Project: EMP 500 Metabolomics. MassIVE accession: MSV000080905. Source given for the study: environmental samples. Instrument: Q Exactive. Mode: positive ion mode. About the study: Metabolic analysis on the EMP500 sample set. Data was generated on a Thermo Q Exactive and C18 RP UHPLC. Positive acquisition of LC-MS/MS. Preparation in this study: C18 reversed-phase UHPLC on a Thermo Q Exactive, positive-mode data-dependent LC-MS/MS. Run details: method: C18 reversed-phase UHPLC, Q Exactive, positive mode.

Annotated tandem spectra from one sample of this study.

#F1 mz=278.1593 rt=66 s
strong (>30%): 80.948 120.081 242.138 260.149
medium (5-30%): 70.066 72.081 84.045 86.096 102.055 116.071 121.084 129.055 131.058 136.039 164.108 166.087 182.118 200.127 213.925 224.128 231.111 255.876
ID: The ion is C12H24NO6+. This ion alone may not settle the call.

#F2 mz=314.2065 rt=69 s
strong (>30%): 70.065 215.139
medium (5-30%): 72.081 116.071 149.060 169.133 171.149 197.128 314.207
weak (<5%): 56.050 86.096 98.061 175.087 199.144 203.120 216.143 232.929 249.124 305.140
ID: Ion C15H28N3O4+, likely [M+H]+ of C15H27N3O4; structure open.
Chance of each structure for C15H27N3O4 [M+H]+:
Val-Pro-Val, CC(C)C(N)C(=O)N1CCCC1C(=O)NC(C(=O)O)C(C)C (22%)
Pro-Val-Val, CC(C)C(NC(=O)C(NC(=O)C1CCCN1)C(C)C)C(=O)O (8%)
Val-Val-Pro, CC(C)C(N)C(=O)NC(C(=O)N1CCCC1C(=O)O)C(C)C (6%)
something else (64%)

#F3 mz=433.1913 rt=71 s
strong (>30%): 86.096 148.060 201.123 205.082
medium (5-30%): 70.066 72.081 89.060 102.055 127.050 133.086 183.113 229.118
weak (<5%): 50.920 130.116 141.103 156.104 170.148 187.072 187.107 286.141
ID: Ion C17H29N4O9+, likely [M+H]+ of C17H28N4O9; structure open. Likely class: Polypeptides.
